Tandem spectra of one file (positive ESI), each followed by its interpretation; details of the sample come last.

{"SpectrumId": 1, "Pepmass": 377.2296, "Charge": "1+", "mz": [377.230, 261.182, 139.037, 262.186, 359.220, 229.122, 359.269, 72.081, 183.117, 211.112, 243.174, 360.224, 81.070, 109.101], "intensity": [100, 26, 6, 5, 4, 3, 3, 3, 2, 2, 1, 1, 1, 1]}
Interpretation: Fragments: 359.220 C20H32NaO4+, 261.182 C15H26NaO2+, 183.117 C14H15+, 139.037 C5H8NaO3+. Ion C20H34NaO5+, likely [M+Na]+ of C20H34O5; structure open. Observed at 3.7 min.

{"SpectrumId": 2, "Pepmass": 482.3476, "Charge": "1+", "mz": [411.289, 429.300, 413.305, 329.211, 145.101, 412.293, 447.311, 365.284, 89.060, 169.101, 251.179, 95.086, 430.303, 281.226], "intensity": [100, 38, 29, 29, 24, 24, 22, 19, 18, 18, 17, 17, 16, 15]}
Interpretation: Ion C27H48NO6+, likely [M+NH4]+ of C27H44O6; structure open. Observed at 4.2 min.

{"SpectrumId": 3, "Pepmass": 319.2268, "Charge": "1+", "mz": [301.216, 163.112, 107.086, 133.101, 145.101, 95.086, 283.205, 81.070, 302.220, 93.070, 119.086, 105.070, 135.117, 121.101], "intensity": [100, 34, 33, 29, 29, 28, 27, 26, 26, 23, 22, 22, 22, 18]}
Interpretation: Fragments: 301.216 C20H29O2+, 163.112 C11H15O+, 133.101 C10H13+, 107.086 C8H11+. Ion formula C20H31O3+; adduct and structure open. Observed at 4.3 min.

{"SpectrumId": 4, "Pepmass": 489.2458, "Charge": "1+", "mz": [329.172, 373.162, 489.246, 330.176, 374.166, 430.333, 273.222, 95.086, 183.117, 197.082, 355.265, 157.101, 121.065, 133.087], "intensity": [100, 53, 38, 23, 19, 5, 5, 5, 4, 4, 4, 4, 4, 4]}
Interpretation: Peaks explained: 373.162 C19H26NaO6+, 329.172 C18H26NaO4+. Ion C25H38NaO8+, likely [M+Na]+ of C25H38O8; structure open. Observed at 4.0 min.
Candidates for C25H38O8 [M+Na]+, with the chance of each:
- CCC(C)(C)C(=O)OC1CC(C(=O)O)C=C2C=CC(C)C(CCC(O)CC(O)CC(=O)O)C21 23%
- something else 77%

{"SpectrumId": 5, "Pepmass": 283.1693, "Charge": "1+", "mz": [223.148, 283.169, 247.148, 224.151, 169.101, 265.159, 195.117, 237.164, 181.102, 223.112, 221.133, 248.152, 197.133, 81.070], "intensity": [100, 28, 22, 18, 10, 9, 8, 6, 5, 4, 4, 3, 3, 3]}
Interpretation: Ion formula C19H23O2+; adduct and structure open. Observed at 4.2 min.

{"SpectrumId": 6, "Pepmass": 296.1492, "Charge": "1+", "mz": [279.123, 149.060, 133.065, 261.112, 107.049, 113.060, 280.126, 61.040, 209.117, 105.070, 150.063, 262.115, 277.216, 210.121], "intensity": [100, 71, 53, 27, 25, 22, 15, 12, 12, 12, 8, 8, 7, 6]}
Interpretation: Ion C15H22NO5+, likely [M+NH4]+ of C15H18O5; structure open. Observed at 3.5 min.

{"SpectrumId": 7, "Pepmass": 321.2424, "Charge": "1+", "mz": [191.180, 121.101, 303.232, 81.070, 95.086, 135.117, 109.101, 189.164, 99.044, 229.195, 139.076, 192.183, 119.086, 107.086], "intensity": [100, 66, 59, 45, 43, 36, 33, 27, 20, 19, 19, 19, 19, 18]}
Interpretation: Assigned ions: 303.232 C20H31O2+, 191.180 C14H23+, 135.117 C10H15+, 121.101 C9H13+, 95.086 C7H11+, 81.070 C6H9+. Level 3: related to the [M+H]+ ion of Sclareolide, CC1(C)CCCC2(C)C1CCC1(C)OC(=O)CC12, with +C4H6O (+70.0419 Da). Likely C20H32O3, observed as [M+H]+. The formula is firmer than the structure. Observed at 4.6 min.

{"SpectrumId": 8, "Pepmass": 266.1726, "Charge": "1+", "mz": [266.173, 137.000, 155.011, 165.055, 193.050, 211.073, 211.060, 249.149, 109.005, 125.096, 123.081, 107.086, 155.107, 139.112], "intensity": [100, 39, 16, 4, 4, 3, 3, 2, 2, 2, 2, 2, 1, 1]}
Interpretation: Unknown. Observed at 3.8 min.

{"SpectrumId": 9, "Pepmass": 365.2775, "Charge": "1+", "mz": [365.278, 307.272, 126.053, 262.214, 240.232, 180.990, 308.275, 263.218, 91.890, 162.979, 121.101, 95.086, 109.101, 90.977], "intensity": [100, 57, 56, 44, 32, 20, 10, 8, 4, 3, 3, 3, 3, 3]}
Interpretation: Lauramidopropyl betaine, CCCCCCCCCCCC(=O)NCCC[N+](C)(C)CC(=O)[O-] or a close isomer (C19H38N2O3, [M+Na]+). Observed at 4.2 min.
Candidates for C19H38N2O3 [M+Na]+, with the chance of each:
- Lauramidopropyl betaine, CCCCCCCCCCCC(=O)NCCC[N+](C)(C)CC(=O)[O-] 91%
- something else 9%

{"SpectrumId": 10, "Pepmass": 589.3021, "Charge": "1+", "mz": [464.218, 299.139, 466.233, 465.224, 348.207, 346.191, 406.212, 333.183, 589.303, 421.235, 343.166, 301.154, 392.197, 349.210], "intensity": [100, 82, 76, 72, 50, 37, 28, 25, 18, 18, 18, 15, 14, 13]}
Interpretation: Fragment formulas: 466.233 C26H32N3O5+, 464.218 C26H30N3O5+, 348.207 C22H26N3O+, 299.139 C17H19N2O3+. Ion C33H41N4O6+, likely [M+H]+ of C33H40N4O6; structure open. Observed at 3.8 min.

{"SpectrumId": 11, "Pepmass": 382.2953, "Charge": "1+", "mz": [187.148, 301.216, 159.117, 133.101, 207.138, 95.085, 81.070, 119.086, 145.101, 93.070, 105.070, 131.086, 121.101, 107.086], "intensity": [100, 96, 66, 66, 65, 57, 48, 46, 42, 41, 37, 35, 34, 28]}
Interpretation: Assigned ions: 301.216 C20H29O2+, 187.148 C14H19+, 159.117 C12H15+. Ion formula probably C22H40NO4+. Observed at 4.3 min.

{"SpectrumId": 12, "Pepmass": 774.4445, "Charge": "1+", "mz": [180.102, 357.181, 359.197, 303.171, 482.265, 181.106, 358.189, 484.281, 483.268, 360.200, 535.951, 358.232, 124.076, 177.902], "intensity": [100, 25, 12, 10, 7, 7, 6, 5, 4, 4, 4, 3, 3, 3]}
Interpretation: No annotation. Observed at 4.3 min.

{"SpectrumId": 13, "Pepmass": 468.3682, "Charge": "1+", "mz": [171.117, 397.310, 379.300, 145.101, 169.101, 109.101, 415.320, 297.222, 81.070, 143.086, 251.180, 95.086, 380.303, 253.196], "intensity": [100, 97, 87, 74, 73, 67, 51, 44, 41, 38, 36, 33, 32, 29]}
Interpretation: Peaks explained: 397.310 C27H41O2+, 379.300 C27H39O+, 171.117 C13H15+, 145.101 C11H13+. Ion C27H50NO5+, likely [M+NH4]+ of C27H46O5; structure open. Class: Steroids and steroid derivatives. Observed at 4.1 min.

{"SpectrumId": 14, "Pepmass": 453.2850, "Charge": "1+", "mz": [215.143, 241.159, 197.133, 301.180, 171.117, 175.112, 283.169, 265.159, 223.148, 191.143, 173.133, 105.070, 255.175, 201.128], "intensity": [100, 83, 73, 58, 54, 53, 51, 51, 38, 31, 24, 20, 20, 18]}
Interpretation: Ion C25H41O7+, likely [M+H]+ of C25H40O7; structure open. Observed at 3.5 min.
Candidates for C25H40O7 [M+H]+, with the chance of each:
- CCC(C)(C)C(=O)OC1CC(C)C(O)C2=CC(O)C(C)C(CCC3CC(O)CC(=O)O3)C21 9%
- CCC(C)(C)C(=O)OC1CC(CO)C=C2C=CC(C)C(CCC(O)CC(O)CC(=O)O)C21 7%
- something else 84%

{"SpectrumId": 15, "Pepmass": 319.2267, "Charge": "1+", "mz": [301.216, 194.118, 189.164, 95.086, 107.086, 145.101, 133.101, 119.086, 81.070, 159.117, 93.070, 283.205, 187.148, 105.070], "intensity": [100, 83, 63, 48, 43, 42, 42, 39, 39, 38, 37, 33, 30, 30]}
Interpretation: Ion formula C20H31O3+; adduct and structure open. Observed at 3.7 min.

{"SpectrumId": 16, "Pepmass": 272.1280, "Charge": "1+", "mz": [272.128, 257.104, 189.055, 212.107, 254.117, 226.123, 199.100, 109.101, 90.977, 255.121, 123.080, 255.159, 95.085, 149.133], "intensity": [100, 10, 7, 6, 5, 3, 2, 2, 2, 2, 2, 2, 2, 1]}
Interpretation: Ion C16H18NO3+, likely [M+H]+ of C16H17NO3; structure open. Observed at 3.7 min.

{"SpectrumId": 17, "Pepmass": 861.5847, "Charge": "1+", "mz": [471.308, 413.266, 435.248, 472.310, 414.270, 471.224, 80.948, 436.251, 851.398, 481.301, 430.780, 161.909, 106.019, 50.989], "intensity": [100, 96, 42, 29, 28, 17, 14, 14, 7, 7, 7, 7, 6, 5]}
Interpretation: Unassigned. Observed at 4.7 min.

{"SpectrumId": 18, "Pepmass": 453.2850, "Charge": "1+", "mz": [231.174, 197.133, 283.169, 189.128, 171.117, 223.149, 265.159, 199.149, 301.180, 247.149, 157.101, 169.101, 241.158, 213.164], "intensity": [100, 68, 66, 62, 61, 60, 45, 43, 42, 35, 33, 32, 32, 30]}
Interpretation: Ion C25H41O7+, likely [M+H]+ of C25H40O7; structure open. Observed at 4.0 min.
Candidates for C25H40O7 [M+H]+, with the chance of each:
- CCC(C)(C)C(=O)OC1CC(CO)C=C2C=CC(C)C(CCC(O)CC(O)CC(=O)O)C21 20%
- CCC(C)(C)C(=O)OC1CC(C)C(O)C2=CC(O)C(C)C(CCC3CC(O)CC(=O)O3)C21 9%
- something else 71%

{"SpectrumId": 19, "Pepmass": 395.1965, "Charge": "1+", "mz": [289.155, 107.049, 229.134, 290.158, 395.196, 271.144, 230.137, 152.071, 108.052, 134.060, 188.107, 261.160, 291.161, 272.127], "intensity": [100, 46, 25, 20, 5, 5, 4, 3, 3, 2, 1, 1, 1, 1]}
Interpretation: Ion C23H27N2O4+, likely [M+H]+ of C23H26N2O4; structure open. Observed at 4.1 min.

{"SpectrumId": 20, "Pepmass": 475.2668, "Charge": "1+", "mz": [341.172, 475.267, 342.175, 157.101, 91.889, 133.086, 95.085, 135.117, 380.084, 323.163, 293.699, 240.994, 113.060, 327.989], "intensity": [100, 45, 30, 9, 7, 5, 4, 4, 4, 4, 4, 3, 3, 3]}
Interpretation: Unassigned. Observed at 4.2 min.

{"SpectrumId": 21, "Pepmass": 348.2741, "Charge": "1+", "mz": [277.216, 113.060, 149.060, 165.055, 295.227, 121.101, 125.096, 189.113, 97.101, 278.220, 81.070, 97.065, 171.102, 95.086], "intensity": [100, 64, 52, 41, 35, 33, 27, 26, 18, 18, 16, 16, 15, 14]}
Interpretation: Ion C18H38NO5+, likely [M+NH4]+ of C18H34O5; structure open. Observed at 4.4 min.

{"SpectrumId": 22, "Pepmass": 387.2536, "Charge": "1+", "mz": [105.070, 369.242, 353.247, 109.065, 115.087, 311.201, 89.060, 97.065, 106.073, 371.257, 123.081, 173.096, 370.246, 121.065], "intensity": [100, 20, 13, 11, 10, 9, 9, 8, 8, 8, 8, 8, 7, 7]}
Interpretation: Ion formula C24H35O4+; adduct and structure open. Observed at 4.5 min.

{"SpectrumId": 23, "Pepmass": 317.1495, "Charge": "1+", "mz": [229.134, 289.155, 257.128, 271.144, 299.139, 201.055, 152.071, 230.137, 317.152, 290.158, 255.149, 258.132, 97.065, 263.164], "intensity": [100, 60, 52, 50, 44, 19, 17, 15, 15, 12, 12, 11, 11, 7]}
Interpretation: Ion C17H21N2O4+, likely [M+H]+ of C17H20N2O4; structure open. Observed at 3.8 min.
Candidates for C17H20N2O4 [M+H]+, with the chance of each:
- CCC1=C(C)C(=O)NC1=Cc1[nH]c(C=O)c(CCC(=O)O)c1C (in silico) 11%
- CCC1=C(C)C(=Cc2[nH]c(C=O)c(CCC(=O)O)c2C)NC1=O (in silico) 5%
- something else 84%

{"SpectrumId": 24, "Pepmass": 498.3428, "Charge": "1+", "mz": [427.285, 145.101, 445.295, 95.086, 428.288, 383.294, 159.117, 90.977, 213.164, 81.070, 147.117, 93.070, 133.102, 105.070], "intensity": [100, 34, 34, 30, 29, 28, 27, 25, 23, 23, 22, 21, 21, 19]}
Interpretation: Ion C27H48NO7+, likely [M+NH4]+ of C27H44O7; structure open. Class: Steroids and steroid derivatives. Observed at 4.3 min.
Candidates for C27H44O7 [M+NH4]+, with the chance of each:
- CC(CCCC(C(=O)O)C(=O)O)C1CCC2C3C(O)CC4CC(O)CCC4(C)C3CC(O)C12C (in silico) 13%
- something else 87%

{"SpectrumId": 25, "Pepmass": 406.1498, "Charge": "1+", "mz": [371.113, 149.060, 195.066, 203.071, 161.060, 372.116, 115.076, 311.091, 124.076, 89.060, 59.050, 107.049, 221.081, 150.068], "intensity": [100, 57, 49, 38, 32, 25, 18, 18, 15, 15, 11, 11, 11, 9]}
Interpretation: Ion C20H24NO8+, likely [M+NH4]+ of C20H20O8; structure open. Observed at 3.4 min.

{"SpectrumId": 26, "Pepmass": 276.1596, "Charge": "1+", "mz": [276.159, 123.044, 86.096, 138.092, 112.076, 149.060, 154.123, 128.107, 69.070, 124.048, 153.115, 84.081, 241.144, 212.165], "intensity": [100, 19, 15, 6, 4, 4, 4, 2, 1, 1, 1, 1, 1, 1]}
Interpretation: Fragment formulas: 138.092 C8H12NO+, 123.044 C7H7O2+, 86.096 C5H12N+. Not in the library, but it fragments like Piperanine (O=C(C=CCCc1ccc2c(c1)OCO2)N1CCCCC1) offset by -12.0000 = -C. So [M+H]+ of C16H21NO3. Treat the relationship as a lead only. Observed at 3.6 min.

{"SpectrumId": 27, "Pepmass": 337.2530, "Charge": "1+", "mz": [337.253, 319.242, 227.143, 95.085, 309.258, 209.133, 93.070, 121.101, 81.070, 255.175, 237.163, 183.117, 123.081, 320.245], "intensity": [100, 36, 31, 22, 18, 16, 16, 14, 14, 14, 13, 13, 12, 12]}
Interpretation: Ion formula probably C24H33O+. Observed at 4.7 min.

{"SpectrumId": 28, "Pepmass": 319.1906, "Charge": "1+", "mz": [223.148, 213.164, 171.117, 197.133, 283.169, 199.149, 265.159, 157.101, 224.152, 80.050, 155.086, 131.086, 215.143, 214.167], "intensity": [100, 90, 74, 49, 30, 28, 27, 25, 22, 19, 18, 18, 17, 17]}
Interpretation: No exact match. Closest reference: Compactin diol lactone, CC1C=CC2=CCCC(O)C2C1CCC1CC(O)CC(=O)O1 ([M+H]+ 307.1904), shifted by +12.0000 (+C). So [M+H]+ of C19H26O4. The link is tentative. Observed at 4.2 min.

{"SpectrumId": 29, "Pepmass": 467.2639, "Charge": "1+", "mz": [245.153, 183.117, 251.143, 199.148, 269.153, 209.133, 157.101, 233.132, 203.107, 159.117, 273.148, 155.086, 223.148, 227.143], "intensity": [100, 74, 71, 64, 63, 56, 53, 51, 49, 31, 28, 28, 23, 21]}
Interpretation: Ion C25H39O8+, likely [M+H]+ of C25H38O8; structure open. Observed at 4.0 min.

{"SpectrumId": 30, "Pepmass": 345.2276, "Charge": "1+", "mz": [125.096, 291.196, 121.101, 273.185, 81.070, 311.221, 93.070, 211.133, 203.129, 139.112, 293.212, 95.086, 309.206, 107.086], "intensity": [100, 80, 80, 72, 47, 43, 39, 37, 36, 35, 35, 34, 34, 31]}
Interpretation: Peaks explained: 291.196 C18H27O3+, 273.185 C18H25O2+, 125.096 C8H13O+, 121.101 C9H13+. Ion formula C18H33O6+; adduct and structure open. Observed at 3.6 min.

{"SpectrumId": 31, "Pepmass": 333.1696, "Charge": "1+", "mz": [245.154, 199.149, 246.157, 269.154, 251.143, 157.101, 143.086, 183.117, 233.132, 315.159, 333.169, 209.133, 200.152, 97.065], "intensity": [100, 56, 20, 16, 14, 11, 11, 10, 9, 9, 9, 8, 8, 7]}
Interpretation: Ion formula C19H25O5+; adduct and structure open. Observed at 4.0 min.

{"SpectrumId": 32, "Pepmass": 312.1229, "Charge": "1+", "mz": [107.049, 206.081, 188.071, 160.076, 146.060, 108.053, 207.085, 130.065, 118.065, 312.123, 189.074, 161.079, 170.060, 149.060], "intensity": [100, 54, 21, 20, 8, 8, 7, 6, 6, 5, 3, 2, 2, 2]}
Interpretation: Ion C18H18NO4+, likely [M+H]+ of C18H17NO4; structure open. Class: Indoles and derivatives. Observed at 3.7 min.

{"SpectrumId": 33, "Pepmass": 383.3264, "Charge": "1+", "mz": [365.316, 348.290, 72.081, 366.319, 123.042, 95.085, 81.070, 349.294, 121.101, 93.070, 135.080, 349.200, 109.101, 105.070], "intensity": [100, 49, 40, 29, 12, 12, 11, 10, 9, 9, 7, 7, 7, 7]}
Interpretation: Assigned ions: 365.316 C22H41N2O2+, 348.290 C22H38NO2+. Ion C22H43N2O3+, likely [M+H]+ of C22H42N2O3; structure open. Observed at 3.9 min.

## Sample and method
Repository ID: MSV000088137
